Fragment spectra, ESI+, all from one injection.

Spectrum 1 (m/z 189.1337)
84.081 : 100 = C5H10N+, 144.112 : 62 = C6H14N3O+ (loss of CH3NO), 130.085 : 18, 69.070 : 12 = C5H9+, 85.064 : 11 = C5H9O+, 189.132 : 11 = precursor,
60.055 : 10, 126.100 : 8, 172.106 : 8, 102.090 : 4
Annotation: [M+H]+, C7H16N4O2, N=C(N)NCCCCC(N)C(=O)O, Homoarginine [level 2]. Compound class: Organic acids and derivatives > Carboxylic acids and derivatives. RT = 44.0 min

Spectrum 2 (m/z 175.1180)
70.065 : 100 = C4H8N+, 60.056 : 46, 116.070 : 16 = C5H10NO2+ from *CCCC(N)C(=O)O, 72.081 : 14 = C4H10N+, 130.099 : 9 = C5H12N3O+ (loss of CH3NO), 158.091 : 5 = C6H12N3O2+ (loss of NH3),
43.055 : 4, 112.084 : 3
Annotation: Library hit: Arginine; C6H14N4O2; [M+H]+; N=C(N)NCCCC(N)C(=O)O. RT = 44.6 min

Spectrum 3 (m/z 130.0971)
71.049 : 100 = C4H7O+ (loss of CH5N3), 43.055 : 95 = C3H7+ (loss of C2H5N3O), 70.065 : 63 = C4H8N+ (loss of CH4N2O), 43.031 : 14, 57.070 : 13 = C4H9+ (loss of CH3N3O), 41.038 : 12 = C3H5+ (loss of C2H7N3O),
77.038 : 11, 60.055 : 10, 84.043 : 9, 60.080 : 8 = C3H10N+ (loss of C2H2N2O)
Annotation: Ion C5H12N3O+, likely [M+H]+ of C5H11N3O; structure open. Confidence 0.91. RT = 44.7 min.
Structure candidates, most likely first: 0.34 4-guanidinobutanal, N=C(N)NCCCC=O as [M+H]+ | 0.11 1-(diaminomethylidene)pyrrolidin-1-ium-2-ol, NC(N)=[N+]1CCCC1O as [M+H]+ | 0.55 something else

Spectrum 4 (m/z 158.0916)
70.065 : 100 = C4H8N+ (loss of C2H4N2O2), 112.087 : 48 = C5H10N3+ (loss of CH2O2), 43.019 : 17 = C2H3O+, 57.071 : 17 = C4H9+, 71.049 : 17 = C4H7O+ (loss of C2H5N3O), 158.090 : 16,
55.933 : 8, 113.073 : 5, 70.095 : 4
Annotation: Ion C6H12N3O2+, likely [M+H]+ of C6H11N3O2; structure open. Confidence 0.94. RT = 44.8 min.
Structure candidates for C6H11N3O2 [M+H]+, most likely first: 0.30 2-amino-5-(cyanoamino)pentanoic acid, N#CNCCCC(N)C(=O)O | 0.23 NC1=NCCCC(C(=O)O)N1 | 0.04 2-amino-2-(propyliminomethylimino)acetic acid, CCCN=CN=C(N)C(=O)O | 0.43 something else

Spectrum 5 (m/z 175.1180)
70.065 : 100 = C4H8N+, 60.056 : 28, 116.071 : 13 = C5H10NO2+ from *CCCC(N)C(=O)O, 130.098 : 8 = C5H12N3O+ (loss of CH3NO), 72.081 : 8 = C4H10N+, 175.119 : 3 = precursor
Annotation: Level 2: Arginine | C6H14N4O2 | [M+H]+ | N=C(N)NCCCC(N)C(=O)O. RT = 45.1 min

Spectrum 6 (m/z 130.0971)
71.049 : 100 = C4H7O+ (loss of CH5N3), 43.055 : 93 = C3H7+ (loss of C2H5N3O), 70.065 : 62 = C4H8N+ (loss of CH4N2O), 41.039 : 31 = C3H5+ (loss of C2H7N3O), 60.056 : 18, 43.031 : 16,
57.070 : 6 = C4H9+ (loss of CH3N3O), 88.075 : 6 = C4H10NO+ (loss of CH2N2), 74.098 : 4 = C4H12N+ (loss of CN2O), 56.050 : 4
Annotation: Ion C5H12N3O+, likely [M+H]+ of C5H11N3O; structure open. Confidence 0.92. RT = 45.3 min.
Structure candidates, most likely first: 0.34 4-guanidinobutanal, N=C(N)NCCCC=O as [M+H]+ | 0.11 1-(diaminomethylidene)pyrrolidin-1-ium-2-ol, NC(N)=[N+]1CCCC1O as [M+H]+ | 0.55 something else

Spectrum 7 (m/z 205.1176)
72.081 : 100 = C4H10N+, 70.065 : 19 = C4H8N+, 149.037 : 14, 97.063 : 11, 82.063 : 6, 44.050 : 3,
116.073 : 2
Annotation: Ion C8H17N2O4+, likely [M+H]+ of C8H16N2O4; structure open. Likely class: Carboxylic acids and derivatives. Confidence 0.95. RT = 46.4 min

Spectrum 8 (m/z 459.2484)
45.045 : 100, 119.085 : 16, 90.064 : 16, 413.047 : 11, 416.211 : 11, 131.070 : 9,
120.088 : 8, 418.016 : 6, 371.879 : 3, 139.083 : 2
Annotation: Unknown. RT = 51.8 min

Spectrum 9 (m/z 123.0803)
43.018 : 100 = C2H3O+ (loss of C6H8), 52.031 : 66, 123.081 : 64 = precursor, 67.055 : 56 = C5H7+ (loss of C3H4O), 108.056 : 46, 107.047 : 27,
79.052 : 27, 81.069 : 20 = C6H9+ (loss of C2H2O), 55.054 : 18 = C4H7+ (loss of C4H4O), 93.034 : 17 = C6H5O+ (loss of C2H6)
Annotation: Ion C8H11O+, likely [M+H]+ of C8H10O; structure open. Confidence 0.91. RT = 53.5 min

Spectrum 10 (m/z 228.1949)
95.086 : 100 = C7H11+, 81.070 : 62 = C6H9+, 69.070 : 54 = C5H9+, 67.054 : 43 = C5H7+, 155.067 : 40, 119.086 : 37 = C9H11+,
55.055 : 35 = C4H7+, 134.072 : 34, 151.111 : 31 = C10H15O+ (loss of C3H11NO), 91.056 : 31
Annotation: Ion formula C13H26NO2+; adduct and structure open. Confidence 0.99. RT = 53.5 min

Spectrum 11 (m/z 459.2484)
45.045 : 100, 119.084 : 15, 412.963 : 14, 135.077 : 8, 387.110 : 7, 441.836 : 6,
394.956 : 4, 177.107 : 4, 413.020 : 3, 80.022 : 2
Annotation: Unassigned. RT = 53.8 min

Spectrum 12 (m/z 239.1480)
45.034 : 100 = C2H5O+, 89.059 : 27 = C4H9O2+, 95.087 : 12, 67.055 : 6 = C5H7+, 81.047 : 6, 222.059 : 5,
83.084 : 5 = C6H11+, 90.063 : 5, 59.073 : 4, 113.057 : 4
Annotation: Ion C10H23O6+, likely [M+H]+ of C10H22O6; structure open. Confidence 0.95. RT = 54.2 min.
Structure candidates for C10H22O6 [M+H]+, most likely first: 0.49 pentaethylene glycol, OCCOCCOCCOCCOCCO | 0.51 something else

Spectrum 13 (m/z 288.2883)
288.287 : 100 = precursor, 70.065 : 34 = C4H8N+, 106.086 : 31 = C4H12NO2+, 71.085 : 27 = C5H11+, 85.101 : 17 = C6H13+, 57.070 : 15 = C4H9+,
112.087 : 13, 214.161 : 12, 45.034 : 11 = C2H5O+, 180.866 : 10
Annotation: Ion formula C17H38NO2+; adduct and structure open. Likely class: Fatty Acyls. Confidence 0.91. RT = 54.7 min.
Structure candidates for C17H34O2 [M+NH4]+, most likely first: 0.23 Methyl hexadecanoate, CCCCCCCCCCCCCCCC(=O)OC | 0.11 Isopropyl myristate, CCCCCCCCCCCCCC(=O)OC(C)C | 0.10 FA 17:0, CCCCCCCCCCCCCCCCC(=O)O | 0.56 something else

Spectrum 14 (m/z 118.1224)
59.073 : 100, 58.066 : 74 = C3H8N+ (loss of C3H8O), 44.050 : 25 = C2H6N+ (loss of C4H10O), 100.112 : 11 = C6H14N+ (loss of H2O), 45.034 : 10 = C2H5O+ (loss of C4H11N), 118.122 : 9 = precursor,
72.081 : 7 = C4H10N+ (loss of C2H6O), 74.095 : 3, 46.065 : 3
Annotation: Ion formula C6H16NO+; adduct and structure open. Likely class: Organonitrogen compounds. Confidence 1.00. RT = 57.3 min

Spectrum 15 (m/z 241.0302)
74.024 : 100 = C2H4NO2+, 151.984 : 55 = C3H6NO2S2+ (loss of C3H7NO2), 122.027 : 40 = C3H8NO2S+, 74.007 : 31 = C2H4NS+, 120.010 : 19, 109.100 : 18,
83.086 : 18, 73.040 : 12, 47.991 : 8, 177.995 : 6
Annotation: Formula C6H12N2O4S2, ion [M+H]+. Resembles Cystine (NC(CSSCC(N)C(=O)O)C(=O)O) but not peak for peak; possibly an isomer. Belongs to Organic acids and derivatives / Carboxylic acids and derivatives. RT = 58.1 min

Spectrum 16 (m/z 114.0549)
56.050 : 100 = C3H6N+ (loss of C2H2O2), 86.060 : 36 = C4H8NO+ (loss of CO), 58.029 : 16 = C2H4NO+ (loss of C3H4O), 44.050 : 12 = C2H6N+ (loss of C3H2O2), 59.014 : 10 = C2H3O2+ (loss of C3H5N), 72.937 : 7,
72.082 : 5, 68.049 : 3, 69.054 : 2
Annotation: Ion formula C5H8NO2+; adduct and structure open. Confidence 0.91. RT = 58.4 min

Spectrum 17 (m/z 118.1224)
59.073 : 100, 58.066 : 63 = C3H8N+ (loss of C3H8O), 44.050 : 24 = C2H6N+ (loss of C4H10O), 72.081 : 12 = C4H10N+ (loss of C2H6O), 100.110 : 9, 74.096 : 7 = C4H12N+ (loss of C2H4O),
45.035 : 6 = C2H5O+ (loss of C4H11N), 118.119 : 3
Annotation: Ion formula C6H16NO+; adduct and structure open. Likely class: Organonitrogen compounds. Confidence 1.00. RT = 58.5 min

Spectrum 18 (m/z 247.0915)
132.065 : 100 = C5H10NO3+, 160.061 : 30 = C6H10NO4+ (loss of C3H5NO2), 114.054 : 28, 56.050 : 17 = C3H6N+, 102.054 : 17 = C4H8NO2+, 188.080 : 16,
88.039 : 11 = C3H6NO2+, 124.087 : 10, 70.030 : 9, 104.070 : 9 = C4H10NO2+
Annotation: Ion formula C9H15N2O6+; adduct and structure open. Likely class: Carboxylic acids and derivatives. Confidence 1.00. RT = 58.5 min.
Structure candidates, most likely first: 0.17 O=C(O)CN(CO)CCN(CC(=O)O)CC(=O)O as [M+H-H2O]+ | 0.06 C=[N+](CCN(CC(=O)O)CC(=O)O)CC(=O)O as [M]+ | 0.77 something else

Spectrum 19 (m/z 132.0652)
45.034 : 100 = C2H5O+ (loss of C3H5NO2), 42.034 : 69 = C2H4N+ (loss of C3H6O3), 74.061 : 65 = C3H8NO+ (loss of C2H2O2), 62.929 : 64, 60.045 : 44 = C2H6NO+ (loss of C3H4O2), 56.050 : 41 = C3H6N+ (loss of C2H4O3),
70.064 : 15 = C4H8N+ (loss of CH2O3), 103.954 : 14, 58.066 : 11 = C3H8N+ (loss of C2H2O3), 86.058 : 10
Annotation: Ion formula C5H10NO3+; adduct and structure open. Confidence 0.95. RT = 59.0 min

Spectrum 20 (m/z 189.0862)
56.050 : 100 = C3H6N+, 102.053 : 41, 44.050 : 11 = C2H6N+, 132.067 : 7, 74.059 : 7 = C3H8NO+, 80.049 : 6 = C5H6N+,
86.946 : 5, 171.055 : 3, 131.057 : 2
Annotation: Ion formula C7H13N2O4+; adduct and structure open. Likely class: Carboxylic acids and derivatives. May be an in-source fragment. Confidence 1.00. RT = 59.4 min

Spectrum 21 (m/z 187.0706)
187.070 : 100 = precursor, 97.076 : 16 = C5H9N2+ (loss of C2H2O4), 130.049 : 10 = C5H8NO3+ (loss of C2H3NO), 142.073 : 10, 56.050 : 9 = C3H6N+, 102.055 : 8 = C4H8NO2+ (loss of C3H3NO2),
83.060 : 5 = C4H7N2+, 131.083 : 4 = C5H11N2O2+ (loss of C2O2), 42.035 : 2 = C2H4N+, 85.076 : 2 = C4H9N2+
Annotation: Ion formula C7H11N2O4+; adduct and structure open. Likely class: Carboxylic acids and derivatives. Confidence 0.99. RT = 59.5 min

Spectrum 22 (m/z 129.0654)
129.066 : 100 = precursor, 84.068 : 49, 72.045 : 39 = C3H6NO+ (loss of C2H3NO), 56.050 : 29 = C3H6N+ (loss of C2H3NO2), 83.060 : 20 = C4H7N2+ (loss of CH2O2), 44.050 : 17 = C2H6N+ (loss of C3H3NO2),
73.077 : 15 = C3H9N2+ (loss of C2O2), 85.073 : 6, 58.028 : 6 = C2H4NO+ (loss of C3H5NO), 69.045 : 5 = C3H5N2+ (loss of C2H4O2)
Annotation: Ion C5H9N2O2+, likely [M+H]+ of C5H8N2O2; structure open. Likely class: Carboxylic acids and derivatives. Confidence 0.96. RT = 59.6 min.
Structure candidates for C5H8N2O2 [M+H]+, most likely first: 0.13 2-(4,5-dihydroimidazol-1-yl)acetic acid, O=C(O)CN1C=NCC1 (in silico) | 0.05 1,2,3,6-tetrahydropyrazine-5-carboxylic acid, O=C(O)C1=NCCNC1 | 0.04 3-methyl-4,5-dihydroimidazole-4-carboxylic acid, CN1C=NCC1C(=O)O | 0.04 1-methyl-4,5-dihydroimidazole-4-carboxylic acid, CN1C=NC(C(=O)O)C1 | 0.74 something else

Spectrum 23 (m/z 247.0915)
132.065 : 100 = C5H10NO3+, 160.060 : 48 = C6H10NO4+ (loss of C3H5NO2), 114.055 : 39 = C5H8NO2+, 86.061 : 20 = C4H8NO+, 74.061 : 16 = C3H8NO+, 88.040 : 14 = C3H6NO2+,
102.055 : 10 = C4H8NO2+, 188.079 : 7, 45.034 : 6 = C2H5O+, 146.045 : 5 = C5H8NO4+
Annotation: Ion formula C9H15N2O6+; adduct and structure open. Likely class: Carboxylic acids and derivatives. Confidence 1.00. RT = 59.6 min.
Structure candidates, most likely first: 0.17 O=C(O)CN(CO)CCN(CC(=O)O)CC(=O)O as [M+H-H2O]+ | 0.06 C=[N+](CCN(CC(=O)O)CC(=O)O)CC(=O)O as [M]+ | 0.77 something else

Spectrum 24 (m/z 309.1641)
128.070 : 100 = C6H10NO2+, 84.081 : 75 = C5H10N+, 225.121 : 65, 130.085 : 41 = C6H12NO2+, 273.137 : 16, 81.033 : 12 = C5H5O+,
291.154 : 12 = C12H23N2O6+ (loss of H2O), 111.043 : 11 = C6H7O2+, 179.115 : 11, 175.078 : 10
Annotation: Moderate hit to fructosyl-lysine, NC(CCCCNCC(=O)C(O)C(O)C(O)CO)C(=O)O; C12H24N2O7 as [M+H]+. The formula is firmer than the structure. Class: Organic acids and derivatives / Carboxylic acids and derivatives. RT = 60.1 min

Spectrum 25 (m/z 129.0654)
84.069 : 100, 129.066 : 77 = precursor, 44.050 : 49 = C2H6N+ (loss of C3H3NO2), 83.060 : 36 = C4H7N2+ (loss of CH2O2), 73.076 : 30 = C3H9N2+ (loss of C2O2), 56.051 : 22,
72.044 : 18 = C3H6NO+ (loss of C2H3NO), 57.057 : 9, 58.030 : 8 = C2H4NO+ (loss of C3H5NO), 85.075 : 7 = C4H9N2+ (loss of CO2)
Annotation: Ion C5H9N2O2+, likely [M+H]+ of C5H8N2O2; structure open. Likely class: Carboxylic acids and derivatives. Confidence 0.96. RT = 60.2 min.
Structure candidates for C5H8N2O2 [M+H]+, most likely first: 0.13 2-(4,5-dihydroimidazol-1-yl)acetic acid, O=C(O)CN1C=NCC1 (in silico) | 0.05 1,2,3,6-tetrahydropyrazine-5-carboxylic acid, O=C(O)C1=NCCNC1 | 0.04 3-methyl-4,5-dihydroimidazole-4-carboxylic acid, CN1C=NCC1C(=O)O | 0.04 1-methyl-4,5-dihydroimidazole-4-carboxylic acid, CN1C=NC(C(=O)O)C1 | 0.74 something else

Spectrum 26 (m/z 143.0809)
56.050 : 100 = C3H6N+ (loss of C3H5NO2), 70.065 : 51 = C4H8N+ (loss of C2H3NO2), 98.083 : 51, 143.080 : 44, 97.078 : 21, 58.065 : 17 = C3H8N+ (loss of C3H3NO2),
84.069 : 16, 86.060 : 15 = C4H8NO+ (loss of C2H3NO), 44.048 : 12, 68.050 : 10 = C4H6N+ (loss of C2H5NO2)
Annotation: Ion C6H11N2O2+, likely [M+H]+ of C6H10N2O2; structure open. Confidence 0.74. RT = 60.3 min

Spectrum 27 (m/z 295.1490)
116.070 : 100 = C5H10NO2+, 70.066 : 70 = C4H8N+, 132.065 : 56 = C5H10NO3+, 134.070 : 38, 259.128 : 38 = C11H19N2O5+ (loss of 2 H2O), 162.067 : 31,
160.058 : 26, 114.054 : 18 = C5H8NO2+, 277.138 : 14 = C11H21N2O6+ (loss of H2O), 211.105 : 13
Annotation: Ion C11H23N2O7+, likely [M+H]+ of C11H22N2O7; structure open. Confidence 0.98. RT = 60.4 min

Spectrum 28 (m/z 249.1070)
116.070 : 100 = C5H10NO2+, 44.050 : 25 = C2H6N+, 160.059 : 21 = C6H10NO4+ (loss of C3H7NO2), 70.065 : 12 = C4H8N+, 132.065 : 11 = C5H10NO3+, 136.110 : 6,
231.152 : 5, 88.038 : 5, 114.053 : 4, 160.095 : 4
Annotation: Ion C9H17N2O6+, likely [M+H]+ of C9H16N2O6; structure open. Likely class: Carboxylic acids and derivatives. Confidence 0.95. RT = 61.0 min.
Structure candidates for C9H16N2O6 [M+H]+, most likely first: 0.39 2-[2-[bis(carboxymethyl)amino]ethyl-methylamino]acetic acid, CN(CCN(CC(=O)O)CC(=O)O)CC(=O)O | 0.03 CC(NCCN(CC(=O)O)CC(=O)O)C(=O)O (in silico) | 0.58 something else

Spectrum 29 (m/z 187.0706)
187.070 : 100 = precursor, 97.076 : 23 = C5H9N2+ (loss of C2H2O4), 57.069 : 15 = C4H9+, 85.076 : 13 = C4H9N2+, 56.049 : 13 = C3H6N+, 102.052 : 12,
83.061 : 10 = C4H7N2+, 131.162 : 9, 79.054 : 9 = C6H7+, 130.049 : 8 = C5H8NO3+ (loss of C2H3NO)
Annotation: Ion C7H11N2O4+, likely [M+H]+ of C7H10N2O4; structure open. Confidence 0.85. RT = 61.2 min.
Structure candidates for C7H10N2O4 [M+H]+, most likely first: 0.07 CC1OC(=O)CNC(=O)CNC1=O (in silico) | 0.05 2-[1-(carboxymethyl)-4,5-dihydroimidazol-2-yl]acetic acid, O=C(O)CC1=NCCN1CC(=O)O | 0.88 something else

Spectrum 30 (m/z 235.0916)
56.050 : 100 = C3H6N+, 102.055 : 96 = C4H8NO2+, 132.065 : 50 = C5H10NO3+, 160.060 : 30 = C6H10NO4+ (loss of C2H5NO2), 86.061 : 14 = C4H8NO+, 88.039 : 8 = C3H6NO2+,
114.054 : 7, 60.045 : 5 = C2H6NO+, 58.065 : 5, 143.081 : 4
Annotation: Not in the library, but it fragments like EDTA (O=C(O)CN(CCN(CC(=O)O)CC(=O)O)CC(=O)O) offset by -58.0055 = -C2H2O2. That gives C8H14N2O6 ([M+H]+). The link is tentative. RT = 62.3 min

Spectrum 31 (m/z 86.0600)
56.050 : 100 = C3H6N+ (loss of CH2O), 58.029 : 10 = C2H4NO+ (loss of C2H4), 44.049 : 4, 58.063 : 2
Annotation: Ion C4H8NO+, likely [M+H]+ of C4H7NO; structure open. Confidence 0.95. RT = 62.5 min

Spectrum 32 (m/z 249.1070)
116.071 : 100 = C5H10NO2+, 44.050 : 41 = C2H6N+, 132.065 : 37 = C5H10NO3+, 160.057 : 17, 162.064 : 15, 70.066 : 15,
86.061 : 15 = C4H8NO+, 207.126 : 10, 42.033 : 7 = C2H4N+, 114.053 : 6
Annotation: Ion C9H17N2O6+, likely [M+H]+ of C9H16N2O6; structure open. Likely class: Carboxylic acids and derivatives. Confidence 0.94. RT = 63.0 min.
Structure candidates for C9H16N2O6 [M+H]+, most likely first: 0.38 2-[2-[bis(carboxymethyl)amino]ethyl-methylamino]acetic acid, CN(CCN(CC(=O)O)CC(=O)O)CC(=O)O | 0.03 CC(NCCN(CC(=O)O)CC(=O)O)C(=O)O (in silico) | 0.59 something else

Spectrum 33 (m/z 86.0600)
56.049 : 100 = C3H6N+ (loss of CH2O), 86.059 : 23 = precursor, 58.067 : 19, 56.965 : 17, 41.039 : 14 = C3H5+ (loss of CH3NO), 71.072 : 11,
41.025 : 8, 44.050 : 6 = C2H6N+ (loss of C2H2O), 57.052 : 3
Annotation: Ion C4H8NO+, likely [M+H]+ of C4H7NO; structure open. Confidence 0.94. RT = 63.1 min

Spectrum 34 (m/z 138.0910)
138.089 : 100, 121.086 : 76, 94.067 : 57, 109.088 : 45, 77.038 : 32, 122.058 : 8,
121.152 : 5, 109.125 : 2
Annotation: No annotation. RT = 69.3 min

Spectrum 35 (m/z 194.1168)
135.043 : 100 = C8H7O2+ (loss of C3H9N), 194.118 : 35 = precursor, 45.034 : 17 = C2H5O+, 117.034 : 13 = C8H5O+ (loss of C3H11NO), 95.086 : 12 = C7H11+ (loss of C4H5NO2), 148.113 : 12 = C10H14N+ (loss of CH2O2),
137.099 : 9, 107.047 : 8, 58.065 : 7 = C3H8N+, 91.054 : 6 = C7H7+
Annotation: Ion formula C11H16NO2+; adduct and structure open. Confidence 1.00. RT = 77.2 min.
Structure candidates, most likely first: 0.35 (4-carboxyphenyl)methyl-trimethylazanium, C[N+](C)(C)Cc1ccc(C(=O)O)cc1 as [M]+ | 0.04 pentyl pyridine-4-carboxylate, CCCCCOC(=O)c1ccncc1 as [M+H]+ | 0.61 something else

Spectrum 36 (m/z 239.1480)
45.034 : 100 = C2H5O+, 81.070 : 14 = C6H9+, 67.053 : 12 = C5H7+, 117.049 : 12, 203.145 : 8, 89.060 : 8 = C4H9O2+,
181.081 : 4, 45.060 : 3
Annotation: Ion C10H23O6+, likely [M+H]+ of C10H22O6; structure open. Confidence 0.93. RT = 78.7 min.
Structure candidates for C10H22O6 [M+H]+, most likely first: 0.49 pentaethylene glycol, OCCOCCOCCOCCOCCO | 0.51 something else

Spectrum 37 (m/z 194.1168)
135.043 : 100 = C8H7O2+ (loss of C3H9N), 58.065 : 37 = C3H8N+, 194.117 : 26 = precursor, 80.048 : 16 = C5H6N+, 118.070 : 12, 152.077 : 9,
45.033 : 7 = C2H5O+, 95.085 : 6 = C7H11+ (loss of C4H5NO2)
Annotation: Ion C11H16NO2+, likely [M+H]+ of C11H15NO2; structure open. Confidence 0.92. RT = 85.4 min

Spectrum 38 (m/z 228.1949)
95.085 : 100 = C7H11+, 55.055 : 80 = C4H7+, 81.070 : 63 = C6H9+, 109.100 : 59 = C8H13+, 83.085 : 39 = C6H11+, 175.145 : 30,
69.071 : 26 = C5H9+, 97.101 : 26 = C7H13+, 67.055 : 23 = C5H7+, 123.116 : 22 = C9H15+
Annotation: Ion formula C13H26NO2+; adduct and structure open. Confidence 1.00. RT = 102.0 min

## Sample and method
Source: Homo sapiens
MS platform: 6545 Q-TOF LC/MS
Study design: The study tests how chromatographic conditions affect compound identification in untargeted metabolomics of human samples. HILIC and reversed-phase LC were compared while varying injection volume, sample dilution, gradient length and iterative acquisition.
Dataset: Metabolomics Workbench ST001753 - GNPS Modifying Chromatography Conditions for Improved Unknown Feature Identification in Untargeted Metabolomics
Tags: GNPS
